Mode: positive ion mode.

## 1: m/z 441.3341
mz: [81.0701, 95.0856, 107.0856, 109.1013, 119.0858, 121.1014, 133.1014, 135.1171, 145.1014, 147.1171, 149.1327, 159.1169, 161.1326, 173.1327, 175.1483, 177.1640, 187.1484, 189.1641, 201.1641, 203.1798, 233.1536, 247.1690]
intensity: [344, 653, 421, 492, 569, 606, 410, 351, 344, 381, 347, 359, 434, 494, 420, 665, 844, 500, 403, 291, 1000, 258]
annotation: ["C6H9+", "C7H11+", "C8H11+", "C8H13+", "C9H11+", "C9H13+", "C10H13+", "C10H15+", "C11H13+", "C11H15+", "C11H17+", "C12H15+", "C12H17+", "C13H17+", "C13H19+", "C13H21+", "C14H19+", "C14H21+", "C15H21+", "C15H23+", "C15H21O2+", "C16H23O2+"]
Annotation: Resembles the [M+H-2H2O]+ spectrum of Obeticholic acid (CCC1C(O)C2C3CCC(C(C)CCC(=O)O)C3(C)CCC2C2(C)CCC(O)CC12, m/z 385.3101); the precursor differs by +C3H4O. That gives C29H45O3+. Treat the relationship as a lead only. Elutes at 5.1 min.

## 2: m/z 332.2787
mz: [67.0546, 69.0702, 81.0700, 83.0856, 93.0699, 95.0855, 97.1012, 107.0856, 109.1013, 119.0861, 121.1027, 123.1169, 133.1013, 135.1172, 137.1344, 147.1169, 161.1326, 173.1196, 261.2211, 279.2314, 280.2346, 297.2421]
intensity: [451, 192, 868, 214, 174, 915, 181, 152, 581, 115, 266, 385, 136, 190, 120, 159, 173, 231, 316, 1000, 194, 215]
annotation: ["C5H7+", "C5H9+", "C6H9+", "C6H11+", "C7H9+", "C7H11+", "C7H13+", "C8H11+", "C8H13+", "C9H11+", "C9H13+", "C9H15+", "C10H13+", "C10H15+", null, "C11H15+", "C12H17+", null, "C18H29O+ loss of H9NO3", "C18H31O2+ loss of 2 H2O + NH3", null, "C18H33O3+ loss of H2O + NH3"]
Annotation: C18H38NO4+; most likely C18H34O4 as [M+NH4]+. No structure assigned. Elutes at 4.7 min.

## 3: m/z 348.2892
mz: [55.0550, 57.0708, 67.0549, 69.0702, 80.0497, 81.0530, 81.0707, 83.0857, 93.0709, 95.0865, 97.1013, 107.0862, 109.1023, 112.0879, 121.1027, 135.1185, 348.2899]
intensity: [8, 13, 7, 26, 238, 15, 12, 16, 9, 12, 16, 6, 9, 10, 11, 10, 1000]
annotation: [null, "C4H9+", null, "C5H9+", "C5H6N+", null, "C6H9+", "C6H11+", null, "C7H11+", "C7H13+", null, null, null, "C9H13+", null, "C22H38NO2+ precursor"]
Annotation: Composition C22H38NO2+; not identified further. Elutes at 4.9 min.
Possible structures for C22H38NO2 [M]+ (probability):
17-pyridin-1-ium-1-ylheptadecanoic acid, O=C(O)CCCCCCCCCCCCCCCC[n+]1ccccc1 (0.11)
none of these (0.89)

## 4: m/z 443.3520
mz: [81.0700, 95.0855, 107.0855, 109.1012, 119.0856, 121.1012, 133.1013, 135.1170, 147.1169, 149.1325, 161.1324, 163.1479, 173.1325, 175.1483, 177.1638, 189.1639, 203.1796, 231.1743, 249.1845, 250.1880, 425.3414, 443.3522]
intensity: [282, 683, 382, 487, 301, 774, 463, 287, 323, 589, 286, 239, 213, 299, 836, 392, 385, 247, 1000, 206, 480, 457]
annotation: ["C6H9+", "C7H11+", "C8H11+", "C8H13+", "C9H11+", "C9H13+", "C10H13+", "C10H15+", "C11H15+", "C11H17+", "C12H17+", "C12H19+", "C13H17+", "C13H19+", "C13H21+", "C14H21+", "C15H23+", "C16H23O+", "C16H25O2+", null, "C29H45O2+ loss of H2O", "C29H47O3+ precursor"]
Annotation: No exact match. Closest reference: Soyaspongenol C, CC1(C)C=CC2(C)CCC3(C)C(=CCC4C5(C)CCC(O)C(C)(CO)C5CCC43C)C2C1 ([M+H]+ 441.3727), shifted by +1.9793 (+O -CH2). Ion C29H47O3+, neutral C29H46O3. The link is tentative. Elutes at 5.3 min.

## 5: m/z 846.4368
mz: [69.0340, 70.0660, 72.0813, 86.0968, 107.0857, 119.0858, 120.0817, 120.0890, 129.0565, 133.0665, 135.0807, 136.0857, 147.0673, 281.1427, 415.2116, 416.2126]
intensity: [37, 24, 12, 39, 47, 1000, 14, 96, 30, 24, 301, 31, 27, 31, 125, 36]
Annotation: Unknown. Elutes at 4.9 min.

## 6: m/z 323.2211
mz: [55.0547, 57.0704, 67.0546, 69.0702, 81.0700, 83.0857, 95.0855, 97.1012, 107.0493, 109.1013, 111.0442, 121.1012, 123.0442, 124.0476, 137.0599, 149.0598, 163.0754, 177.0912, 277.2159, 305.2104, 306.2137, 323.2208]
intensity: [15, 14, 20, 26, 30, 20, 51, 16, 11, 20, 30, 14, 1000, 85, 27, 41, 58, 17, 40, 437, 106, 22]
annotation: [null, null, null, null, null, null, "C7H11+", null, null, null, null, null, "C7H7O2+", null, null, "C9H9O2+", "C10H11O2+", null, "C18H29O2+ loss of CH2O2", "C19H29O3+ loss of H2O", null, "C19H31O4+ precursor"]
Annotation: Composition C19H31O4+; not identified further. Elutes at 5.0 min.

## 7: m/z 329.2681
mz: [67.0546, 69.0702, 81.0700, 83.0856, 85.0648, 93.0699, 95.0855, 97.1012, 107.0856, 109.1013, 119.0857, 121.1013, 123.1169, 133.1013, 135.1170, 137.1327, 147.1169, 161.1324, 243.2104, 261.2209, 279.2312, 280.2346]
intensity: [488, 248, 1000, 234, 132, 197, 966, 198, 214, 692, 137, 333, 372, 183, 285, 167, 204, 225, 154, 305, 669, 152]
annotation: ["C5H7+", "C5H9+", "C6H9+", "C6H11+", "C5H9O+", "C7H9+", "C7H11+", "C7H13+", "C8H11+", "C8H13+", "C9H11+", "C9H13+", "C9H15+", "C10H13+", "C10H15+", "C10H17+", "C11H15+", "C12H17+", "C18H27+ loss of CH10O4", "C18H29O+ loss of CH8O3", "C18H31O2+ loss of CH6O2", null]
Annotation: C19H37O4+; most likely C19H36O4 as [M+H]+. No structure assigned. Elutes at 5.3 min.

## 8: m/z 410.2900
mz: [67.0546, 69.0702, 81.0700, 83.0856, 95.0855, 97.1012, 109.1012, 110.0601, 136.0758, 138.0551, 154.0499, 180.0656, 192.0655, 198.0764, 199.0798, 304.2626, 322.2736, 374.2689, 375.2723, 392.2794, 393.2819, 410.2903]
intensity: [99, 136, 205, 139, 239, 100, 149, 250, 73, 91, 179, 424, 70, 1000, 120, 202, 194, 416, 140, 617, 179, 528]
annotation: ["C5H7+", "C5H9+", "C6H9+", "C6H11+", "C7H11+", "C7H13+", "C8H13+", "C6H8NO+", "C8H10NO+", "C7H8NO2+", "C7H8NO3+", "C9H10NO3+", "C10H10NO3+", "C9H12NO4+", null, "C20H34NO+", "C20H36NO2+ loss of C3H4O3", "C23H36NO3+ loss of 2 H2O", null, "C23H38NO4+ loss of H2O", null, "C23H40NO5+ precursor"]
Annotation: Composition C23H40NO5+; not identified further. Elutes at 5.3 min.

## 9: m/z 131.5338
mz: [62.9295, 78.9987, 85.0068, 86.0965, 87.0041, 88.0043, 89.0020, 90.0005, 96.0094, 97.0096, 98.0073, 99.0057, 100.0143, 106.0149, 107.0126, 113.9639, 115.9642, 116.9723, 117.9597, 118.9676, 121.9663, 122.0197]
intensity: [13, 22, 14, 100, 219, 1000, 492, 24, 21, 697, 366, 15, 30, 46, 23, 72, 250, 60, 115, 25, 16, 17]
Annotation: Unassigned. Elutes at 5.1 min.

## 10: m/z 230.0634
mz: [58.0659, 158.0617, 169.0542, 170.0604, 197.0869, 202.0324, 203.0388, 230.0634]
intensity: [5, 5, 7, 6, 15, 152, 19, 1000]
annotation: [null, null, null, null, null, "C11H8NOS+ loss of C2H4", null, "C13H12NOS+ precursor"]
Annotation: C13H12NOS+; most likely C13H11NOS as [M+H]+. No structure assigned. Elutes at 4.7 min.
Possible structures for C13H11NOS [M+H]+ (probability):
CCN1C(=O)c2cccc3c(S)ccc1c23 (in silico) (0.13)
none of these (0.87)

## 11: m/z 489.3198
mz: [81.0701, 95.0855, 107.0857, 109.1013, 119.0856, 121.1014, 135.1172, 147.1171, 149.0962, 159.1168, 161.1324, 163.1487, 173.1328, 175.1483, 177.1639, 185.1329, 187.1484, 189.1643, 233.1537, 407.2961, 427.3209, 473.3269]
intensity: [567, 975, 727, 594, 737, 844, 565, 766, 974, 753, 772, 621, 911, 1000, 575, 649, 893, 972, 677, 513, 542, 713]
annotation: ["C6H9+", "C7H11+", "C8H11+", "C8H13+", "C9H11+", "C9H13+", "C10H15+", "C11H15+", "C10H13O+", "C12H15+", "C12H17+", "C12H19+", "C13H17+", "C13H19+", "C13H21+", "C14H17+", "C14H19+", "C14H21+", "C15H21O2+", "C28H39O2+ loss of CH6O4", "C28H43O3+ loss of CH2O3", null]
Annotation: Composition C29H45O6+; not identified further. Elutes at 4.6 min.

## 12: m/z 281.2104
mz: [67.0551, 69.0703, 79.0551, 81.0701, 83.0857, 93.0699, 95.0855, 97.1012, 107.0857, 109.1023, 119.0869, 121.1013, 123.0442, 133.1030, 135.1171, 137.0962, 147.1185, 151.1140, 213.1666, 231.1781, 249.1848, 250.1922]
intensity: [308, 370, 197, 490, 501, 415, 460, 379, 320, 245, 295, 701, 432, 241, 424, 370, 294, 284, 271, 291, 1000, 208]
annotation: ["C5H7+", "C5H9+", "C6H7+", "C6H9+", "C6H11+", "C7H9+", "C7H11+", "C7H13+", "C8H11+", "C8H13+", "C9H11+", "C9H13+", "C7H7O2+", null, "C10H15+", "C9H13O+", "C11H15+", null, null, null, "C16H25O2+ loss of CH4O", null]
Annotation: Composition C17H29O3+; not identified further. Elutes at 4.6 min.

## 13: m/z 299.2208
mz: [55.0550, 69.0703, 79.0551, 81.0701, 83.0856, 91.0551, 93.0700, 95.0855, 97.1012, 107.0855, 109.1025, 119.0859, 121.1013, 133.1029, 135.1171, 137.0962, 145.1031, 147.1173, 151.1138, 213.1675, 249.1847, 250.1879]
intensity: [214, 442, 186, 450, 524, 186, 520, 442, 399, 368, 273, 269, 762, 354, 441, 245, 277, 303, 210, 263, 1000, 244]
annotation: ["C4H7+", "C5H9+", "C6H7+", "C6H9+", "C6H11+", "C7H7+", "C7H9+", "C7H11+", "C7H13+", "C8H11+", "C8H13+", "C9H11+", "C9H13+", null, "C10H15+", "C9H13O+", null, "C11H15+", null, null, "C16H25O2+ loss of CH6O2", null]
Annotation: Composition C17H31O4+; not identified further. Elutes at 4.6 min.

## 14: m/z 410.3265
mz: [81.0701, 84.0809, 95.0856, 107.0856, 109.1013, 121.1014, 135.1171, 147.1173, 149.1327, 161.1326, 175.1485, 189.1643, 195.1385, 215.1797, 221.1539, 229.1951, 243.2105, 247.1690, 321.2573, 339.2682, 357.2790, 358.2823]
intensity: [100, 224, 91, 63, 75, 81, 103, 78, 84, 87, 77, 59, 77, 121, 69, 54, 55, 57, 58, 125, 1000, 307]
annotation: ["C6H9+", null, "C7H11+", "C8H11+", "C8H13+", "C9H13+", "C10H15+", "C11H15+", "C11H17+", "C12H17+", "C13H19+", "C14H21+", "C12H19O2+", "C16H23+", "C14H21O2+", null, null, null, "C24H33+ loss of H11NO4", "C24H35O+ loss of H9NO3", "C24H37O2+ loss of 2 H2O + NH3", null]
Annotation: Composition C24H44NO4+; not identified further. Elutes at 5.0 min.

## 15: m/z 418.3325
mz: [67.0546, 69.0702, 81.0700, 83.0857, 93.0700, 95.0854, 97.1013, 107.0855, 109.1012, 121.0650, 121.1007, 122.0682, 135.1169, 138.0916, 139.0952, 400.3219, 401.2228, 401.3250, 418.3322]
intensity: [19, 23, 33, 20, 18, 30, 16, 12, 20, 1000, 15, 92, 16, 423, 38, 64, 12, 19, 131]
annotation: [null, null, null, null, null, null, null, null, null, "C8H9O+", null, null, null, "C8H12NO+", null, "C26H42NO2+ loss of H2O", null, null, "C26H44NO3+ precursor"]
Annotation: C26H44NO3+; most likely C26H43NO3 as [M+H]+. No structure assigned. Likely class: Phenols. Elutes at 5.3 min.

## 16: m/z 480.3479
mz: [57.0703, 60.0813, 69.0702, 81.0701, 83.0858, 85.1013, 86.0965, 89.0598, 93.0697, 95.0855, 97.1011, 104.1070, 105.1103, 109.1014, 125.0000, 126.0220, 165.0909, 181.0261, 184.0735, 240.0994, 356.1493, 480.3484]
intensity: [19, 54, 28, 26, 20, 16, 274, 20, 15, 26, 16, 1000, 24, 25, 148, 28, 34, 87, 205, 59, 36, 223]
annotation: [null, "C3H10N+", null, null, null, null, "C5H12N+", null, null, null, null, "C5H14NO+", null, null, "C2H6O4P+", null, null, "C5H10O5P+", "C5H15NO4P+", "C8H19NO5P+", null, "C24H51NO6P+ precursor"]
Annotation: Composition C24H51NO6P+; not identified further. Likely class: Glycerophospholipids. Elutes at 5.3 min.

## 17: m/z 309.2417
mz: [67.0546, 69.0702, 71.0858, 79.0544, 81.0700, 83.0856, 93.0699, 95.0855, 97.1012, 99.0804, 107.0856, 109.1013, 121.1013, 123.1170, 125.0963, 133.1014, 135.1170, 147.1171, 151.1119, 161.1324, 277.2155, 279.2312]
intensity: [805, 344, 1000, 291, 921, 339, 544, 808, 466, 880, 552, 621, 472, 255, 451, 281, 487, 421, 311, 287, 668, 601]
annotation: ["C5H7+", "C5H9+", "C5H11+", "C6H7+", "C6H9+", "C6H11+", "C7H9+", "C7H11+", "C7H13+", "C6H11O+", "C8H11+", "C8H13+", "C9H13+", "C9H15+", "C8H13O+", "C10H13+", "C10H15+", "C11H15+", "C10H15O+", "C12H17+", null, "C18H31O2+ loss of CH2O"]
Annotation: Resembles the [M+H-H2O]+ spectrum of FA 18:1;O2 (m/z 297.2424); the precursor differs by +C. Ion formula C19H33O3+. The link is tentative. Elutes at 5.3 min.

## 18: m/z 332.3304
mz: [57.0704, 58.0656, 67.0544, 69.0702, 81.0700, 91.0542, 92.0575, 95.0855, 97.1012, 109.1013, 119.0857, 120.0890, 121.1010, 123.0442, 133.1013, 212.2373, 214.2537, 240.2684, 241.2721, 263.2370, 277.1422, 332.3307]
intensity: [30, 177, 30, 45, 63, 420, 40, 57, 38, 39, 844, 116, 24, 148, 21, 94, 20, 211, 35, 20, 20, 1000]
annotation: [null, "C3H8N+", null, "C5H9+", "C6H9+", "C7H7+", null, "C7H11+", "C7H13+", "C8H13+", "C9H11+", null, null, null, null, "C14H30N+", null, "C16H34N+ loss of C7H8", null, null, null, "C23H42N+ precursor"]
Annotation: Composition C23H42N+; not identified further. Likely class: Benzene and substituted derivatives. Elutes at 5.2 min.

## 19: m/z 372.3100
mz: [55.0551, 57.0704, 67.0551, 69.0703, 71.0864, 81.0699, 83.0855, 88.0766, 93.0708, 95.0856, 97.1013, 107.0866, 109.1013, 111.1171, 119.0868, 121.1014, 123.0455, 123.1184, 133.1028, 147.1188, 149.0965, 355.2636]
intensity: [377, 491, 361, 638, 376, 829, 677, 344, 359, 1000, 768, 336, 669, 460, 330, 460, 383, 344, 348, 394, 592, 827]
annotation: ["C4H7+", "C4H9+", "C5H7+", "C5H9+", "C5H11+", "C6H9+", "C6H11+", null, "C7H9+", "C7H11+", "C7H13+", "C8H11+", "C8H13+", "C8H15+", "C9H11+", "C9H13+", "C7H7O2+", "C9H15+", "C10H13+", null, "C10H13O+", null]
Annotation: Composition C21H42NO4+; not identified further. Elutes at 5.4 min.

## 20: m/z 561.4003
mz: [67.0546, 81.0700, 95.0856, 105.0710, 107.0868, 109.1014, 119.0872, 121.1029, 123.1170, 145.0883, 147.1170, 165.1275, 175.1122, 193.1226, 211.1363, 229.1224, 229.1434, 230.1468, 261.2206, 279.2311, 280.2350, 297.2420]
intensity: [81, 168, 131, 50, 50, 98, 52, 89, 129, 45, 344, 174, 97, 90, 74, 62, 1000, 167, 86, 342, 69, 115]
annotation: ["C5H7+", "C6H9+", "C7H11+", "C8H9+", "C8H11+", "C8H13+", null, null, "C9H15+", null, "C11H15+", "C11H17O+", "C12H15O+", "C12H17O2+", null, "C15H17O2+", "C12H21O4+", null, "C18H29O+", "C18H31O2+", null, "C18H33O3+"]
Annotation: C30H57O9+; most likely C30H56O9 as [M+H]+. No structure assigned. Elutes at 4.8 min.

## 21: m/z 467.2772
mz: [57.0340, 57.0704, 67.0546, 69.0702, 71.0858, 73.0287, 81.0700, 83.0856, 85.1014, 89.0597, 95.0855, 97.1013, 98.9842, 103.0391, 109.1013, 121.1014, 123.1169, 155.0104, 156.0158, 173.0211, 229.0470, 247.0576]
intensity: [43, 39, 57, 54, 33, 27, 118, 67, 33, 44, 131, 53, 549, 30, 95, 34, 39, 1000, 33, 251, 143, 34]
annotation: ["C3H5O+", null, "C5H7+", "C5H9+", null, null, "C6H9+", "C6H11+", null, "C4H9O2+", "C7H11+", "C7H13+", "H4O4P+", null, "C8H13+", null, null, "C3H8O5P+", null, "C3H10O6P+", "C6H14O7P+", null]
Annotation: Composition C22H44O8P+; not identified further. Likely class: Glycerophospholipids. Elutes at 5.4 min.

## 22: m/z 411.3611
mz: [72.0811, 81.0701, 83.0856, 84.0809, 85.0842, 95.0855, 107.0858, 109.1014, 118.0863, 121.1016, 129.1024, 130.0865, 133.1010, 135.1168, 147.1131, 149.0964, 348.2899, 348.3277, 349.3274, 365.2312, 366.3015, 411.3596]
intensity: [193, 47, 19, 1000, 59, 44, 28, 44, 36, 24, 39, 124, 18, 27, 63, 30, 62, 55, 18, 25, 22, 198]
annotation: [null, "C6H9+", "C6H11+", "C5H10N+", null, "C7H11+", "C8H11+", "C8H13+", null, "C9H13+", "C6H13N2O+", "C6H12NO2+", null, "C10H15+", "C6H15N2O2+", null, null, "C23H42NO+ loss of CH5NO2", null, null, null, "C24H47N2O3+ precursor"]
Annotation: C24H46N2O3, [M+H]+: FA 18:1 amide of lysine or an isomer (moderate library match). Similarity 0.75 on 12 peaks. Elutes at 5.2 min.

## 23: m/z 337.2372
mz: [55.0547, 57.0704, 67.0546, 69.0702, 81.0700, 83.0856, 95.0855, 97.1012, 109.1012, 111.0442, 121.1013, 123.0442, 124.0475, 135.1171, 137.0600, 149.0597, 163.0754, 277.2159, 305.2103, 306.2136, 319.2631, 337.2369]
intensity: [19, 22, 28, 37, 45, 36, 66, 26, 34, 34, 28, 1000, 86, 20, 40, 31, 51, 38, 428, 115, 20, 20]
annotation: [null, null, null, null, "C6H9+", null, "C7H11+", null, null, null, null, "C7H7O2+", null, null, "C8H9O2+", null, "C10H11O2+", null, "C19H29O3+ loss of CH4O", null, null, "C20H33O4+ precursor"]
Annotation: C20H33O4+; most likely C20H32O4 as [M+H]+. No structure assigned. Elutes at 5.3 min.
Possible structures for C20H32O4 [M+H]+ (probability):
COC(=O)CCCCCCCCCCCCc1cc(O)cc(O)c1 (in silico) (0.12)
none of these (0.88)

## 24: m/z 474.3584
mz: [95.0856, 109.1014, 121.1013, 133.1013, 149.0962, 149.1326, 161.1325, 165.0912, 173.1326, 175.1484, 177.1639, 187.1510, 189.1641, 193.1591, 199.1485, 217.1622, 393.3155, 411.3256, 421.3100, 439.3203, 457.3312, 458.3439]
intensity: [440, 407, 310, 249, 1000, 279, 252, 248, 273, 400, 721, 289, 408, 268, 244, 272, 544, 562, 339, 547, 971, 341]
annotation: ["C7H11+", "C8H13+", "C9H13+", "C10H13+", "C10H13O+", "C11H17+", "C12H17+", "C10H13O2+", "C13H17+", "C13H19+", "C13H21+", null, "C14H21+", "C13H21O+", "C15H19+", null, "C28H41O+ loss of CH7NO3", "C28H43O2+ loss of CH5NO2", "C29H41O2+ loss of 2 H2O + NH3", "C29H43O3+ loss of H2O + NH3", "C29H45O4+ loss of NH3", null]
Annotation: C29H48NO4+; most likely C29H44O4 as [M+NH4]+. No structure assigned. Elutes at 5.3 min.
Possible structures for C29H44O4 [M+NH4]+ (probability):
CC(C)=CCCC1=C2C(CC3(C)C2CC(O)C2C4(C)CCC(O)C(C)C4CCC23C)OC1=O (0.06)
30-Norhederagenin, C=C1CCC2(C(=O)O)CCC3(C)C(=CCC4C5(C)CCC(O)C(C)(CO)C5CCC43C)C2C1 (0.03)
CC1CCCC2(C(=O)O)CCC3(C)C(=CCC4C5(C)CC(=O)C(O)C(C)(C)C5CCC43C)C12 (0.03)
none of these (0.88)

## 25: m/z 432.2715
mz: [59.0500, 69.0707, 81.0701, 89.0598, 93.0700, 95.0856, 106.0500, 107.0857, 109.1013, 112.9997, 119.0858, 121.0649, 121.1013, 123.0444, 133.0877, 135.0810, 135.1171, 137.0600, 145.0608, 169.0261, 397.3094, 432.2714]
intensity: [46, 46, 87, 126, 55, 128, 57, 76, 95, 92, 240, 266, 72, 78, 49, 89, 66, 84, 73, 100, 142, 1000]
annotation: ["C3H7O+", "C5H9+", "C6H9+", null, "C7H9+", "C7H11+", "C3H8NO3+", "C8H11+", "C8H13+", null, "C9H11+", "C8H9O+", "C9H13+", "C7H7O2+", null, "C9H11O+", "C10H15+", "C8H9O2+", null, null, null, "C23H39NNaO5+ precursor"]
Annotation: Composition C23H39NNaO5+; not identified further. Another ion of the same compound would help confirm this. Elutes at 5.3 min.

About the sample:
Source: Mus musculus
Mass spectrometer: Q-Exactive
Preparation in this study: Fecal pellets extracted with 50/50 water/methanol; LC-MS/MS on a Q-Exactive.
Setting: In chamber
Extract: 50/50 water/methanol
Latitude and longitude as deposited: 32.84 N, 117.26 W
Genotype: LDLR knockout
Material: feces
Cage: 1
Medium: high-fat diet
Treatment: intermittent hypoxia (IHH)
Time: collection 1
Dose: 8 weeks
Study: Mouse Fecal Metabolites
Keywords: Mouse, Fecal, Feces
